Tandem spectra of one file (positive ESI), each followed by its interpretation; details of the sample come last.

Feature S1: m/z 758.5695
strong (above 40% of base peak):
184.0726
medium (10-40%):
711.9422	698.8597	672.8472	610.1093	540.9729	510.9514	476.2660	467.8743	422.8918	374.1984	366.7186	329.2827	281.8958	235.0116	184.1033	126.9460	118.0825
phosphatidylcholine; PC 34:2; C42H80NO8P; [M+H]+. Eluted at 6.0 min.
Fragment ions: m/z 329.2827 C23H37O+

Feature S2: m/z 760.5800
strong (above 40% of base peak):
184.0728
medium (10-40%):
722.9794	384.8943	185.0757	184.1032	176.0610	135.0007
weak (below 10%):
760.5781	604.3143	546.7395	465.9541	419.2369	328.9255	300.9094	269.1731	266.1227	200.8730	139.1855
Lipid: PC 34:1 (C42H82NO8P, [M+H]+). Eluted at 6.3 min.
Fragment ions: m/z 269.1731 C15H25O4+; m/z 760.5781 C42H83NO8P+ precursor

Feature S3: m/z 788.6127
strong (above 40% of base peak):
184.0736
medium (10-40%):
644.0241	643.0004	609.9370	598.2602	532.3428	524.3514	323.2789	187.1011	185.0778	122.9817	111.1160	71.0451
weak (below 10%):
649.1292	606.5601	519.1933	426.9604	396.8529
PC 36:1, C44H86NO8P, [M+H]+; phosphatidylcholine by its class-specific fragments. Eluted at 6.6 min.
Fragment ions: m/z 111.1160 C8H15+

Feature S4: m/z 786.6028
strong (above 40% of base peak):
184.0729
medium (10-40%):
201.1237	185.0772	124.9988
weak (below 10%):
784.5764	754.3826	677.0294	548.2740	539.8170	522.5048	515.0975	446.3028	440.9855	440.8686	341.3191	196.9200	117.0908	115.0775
[M+H]+ of PC 36:2, C44H84NO8P (rule-based lipid annotation). Eluted at 6.7 min.
Fragment ions: m/z 117.0908 C6H13O2+; m/z 124.9988 C2H6O4P+; m/z 341.3191 C25H41+; m/z 446.3028 C23H45NO5P+

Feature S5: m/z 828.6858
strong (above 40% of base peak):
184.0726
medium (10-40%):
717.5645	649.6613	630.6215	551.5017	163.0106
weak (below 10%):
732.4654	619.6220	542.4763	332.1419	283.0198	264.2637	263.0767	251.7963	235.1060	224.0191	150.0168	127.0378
[M+H]+ of PC O-40:2, C48H94NO7P (rule-based lipid annotation). Eluted at 7.4 min.
Fragment ions: m/z 127.0378 C6H7O3+; m/z 150.0168 C7H4NO3+; m/z 551.5017 C35H67O4+; m/z 649.6613 C47H85+

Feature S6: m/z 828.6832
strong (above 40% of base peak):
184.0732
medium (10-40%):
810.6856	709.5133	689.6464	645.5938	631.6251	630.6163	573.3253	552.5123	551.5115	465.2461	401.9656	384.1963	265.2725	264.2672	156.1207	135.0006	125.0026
Level 3: PC O-40:2 | C48H94NO7P | [M+H]+. Eluted at 7.9 min.
Fragment ions: m/z 264.2672 C18H34N+; m/z 630.6163 C42H80NO2+; m/z 689.6464 C45H85O4+

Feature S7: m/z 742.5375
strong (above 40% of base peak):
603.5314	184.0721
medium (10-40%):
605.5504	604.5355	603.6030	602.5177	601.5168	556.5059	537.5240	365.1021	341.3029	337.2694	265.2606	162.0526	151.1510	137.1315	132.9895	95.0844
The ion is C41H77NO8P+. Class: Glycerophospholipids. Eluted at 8.2 min.
Fragment ions: m/z 95.0844 C7H11+; m/z 137.1315 C10H17+; m/z 341.3029 C21H41O3+; m/z 537.5240 C35H69O3+; m/z 556.5059 C37H66NO2+; m/z 601.5168 C39H69O4+; m/z 603.5314 C39H71O4+; m/z 605.5504 C39H73O4+

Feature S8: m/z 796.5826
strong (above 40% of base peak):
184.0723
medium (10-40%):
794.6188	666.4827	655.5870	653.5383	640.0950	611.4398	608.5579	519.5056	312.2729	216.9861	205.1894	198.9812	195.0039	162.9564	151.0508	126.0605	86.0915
Ion formula probably C45H83NO8P+. Eluted at 8.4 min.
Fragment ions: m/z 151.0508 C5H12O3P+; m/z 195.0039 C5H8O6P+; m/z 608.5579 C38H74NO4+; m/z 611.4398 C35H64O6P+; m/z 666.4827 C38H69NO6P+

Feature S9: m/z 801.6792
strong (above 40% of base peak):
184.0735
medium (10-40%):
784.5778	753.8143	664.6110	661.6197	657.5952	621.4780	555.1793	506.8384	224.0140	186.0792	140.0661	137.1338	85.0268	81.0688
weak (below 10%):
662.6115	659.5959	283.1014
Level 3: SM 41:1;O2 | C46H93N2O6P | [M+H]+. Eluted at 8.5 min.
Fragment ions: m/z 81.0688 C6H9+; m/z 85.0268 C4H5O2+

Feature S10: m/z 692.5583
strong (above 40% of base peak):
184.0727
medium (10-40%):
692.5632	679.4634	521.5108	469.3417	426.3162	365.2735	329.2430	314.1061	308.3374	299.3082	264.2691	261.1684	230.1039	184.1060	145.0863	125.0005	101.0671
[M+H]+ of PC O-30:0, C38H78NO7P (rule-based lipid annotation). Eluted at 9.6 min.
Fragment ions: m/z 125.0005 C2H6O4P+; m/z 145.0863 C7H13O3+; m/z 264.2691 C18H34N+; m/z 692.5632 C38H79NO7P+ precursor

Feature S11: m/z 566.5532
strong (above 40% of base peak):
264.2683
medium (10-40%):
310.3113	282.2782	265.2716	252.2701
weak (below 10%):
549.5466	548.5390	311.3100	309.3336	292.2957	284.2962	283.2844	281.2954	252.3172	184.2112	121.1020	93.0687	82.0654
Head-group and chain ions give ceramide: Cer 18:1;O2/18:0, C36H71NO3, [M+H]+. Eluted at 11.0 min.
Fragment ions: m/z 264.2683 C18H34N+; m/z 282.2782 C18H36NO+; m/z 284.2962 C18H38NO+; m/z 310.3113 C20H40NO+; m/z 548.5390 C36H70NO2+

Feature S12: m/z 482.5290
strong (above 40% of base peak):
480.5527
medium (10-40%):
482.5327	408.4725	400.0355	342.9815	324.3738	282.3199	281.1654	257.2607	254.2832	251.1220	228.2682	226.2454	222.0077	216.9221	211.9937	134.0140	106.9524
No confident match or formula. Eluted at 12.3 min.

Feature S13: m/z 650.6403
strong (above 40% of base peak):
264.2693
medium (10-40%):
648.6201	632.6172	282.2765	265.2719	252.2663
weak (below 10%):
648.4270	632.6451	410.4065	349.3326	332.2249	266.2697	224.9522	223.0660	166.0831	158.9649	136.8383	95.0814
Cer 18:1;O2/24:0, C42H83NO3, [M+H]+; ceramide by its class-specific fragments. Eluted at 12.7 min.
Fragment ions: m/z 252.2663 C17H34N+; m/z 264.2693 C18H34N+; m/z 282.2765 C18H36NO+

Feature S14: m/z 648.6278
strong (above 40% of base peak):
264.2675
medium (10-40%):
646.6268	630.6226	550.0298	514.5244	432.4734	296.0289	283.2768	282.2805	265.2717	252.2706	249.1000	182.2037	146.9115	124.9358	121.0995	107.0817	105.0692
Cer 18:1;O2/24:1, C42H81NO3, [M+H]+; ceramide by its class-specific fragments. Eluted at 12.9 min.
Fragment ions: m/z 105.0692 C8H9+; m/z 121.0995 C9H13+; m/z 264.2675 C18H34N+; m/z 282.2805 C18H36NO+

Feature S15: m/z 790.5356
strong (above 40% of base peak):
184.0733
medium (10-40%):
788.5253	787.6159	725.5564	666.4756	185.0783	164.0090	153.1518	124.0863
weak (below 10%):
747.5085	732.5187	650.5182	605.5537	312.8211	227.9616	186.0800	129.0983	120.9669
Ion formula probably C45H77NO8P+. Class: Glycerophospholipids. Eluted at 13.1 min.
Fragment ions: m/z 120.9669 C2H2O4P+; m/z 164.0090 C4H7NO4P+

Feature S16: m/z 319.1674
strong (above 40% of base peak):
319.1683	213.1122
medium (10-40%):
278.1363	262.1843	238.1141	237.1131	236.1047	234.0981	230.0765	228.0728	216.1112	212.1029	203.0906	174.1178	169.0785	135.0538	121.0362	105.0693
Unknown. Eluted at 13.2 min.

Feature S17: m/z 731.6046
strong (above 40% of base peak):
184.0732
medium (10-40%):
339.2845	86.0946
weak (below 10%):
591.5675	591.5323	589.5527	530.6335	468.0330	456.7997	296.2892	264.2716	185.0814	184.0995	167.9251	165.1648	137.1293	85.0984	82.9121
Fragments are those of a sphingomyelin. Mass fits SM 36:1;O2, C41H83N2O6P, as [M+H]+. Eluted at 13.3 min.

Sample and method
Instrument: maXis
Study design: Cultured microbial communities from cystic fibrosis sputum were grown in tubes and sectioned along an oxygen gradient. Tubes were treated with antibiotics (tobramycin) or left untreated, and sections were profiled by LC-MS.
This injection: run type: blank
Data set: 3D WinCF Tubes
Keywords: cystic fibrosis
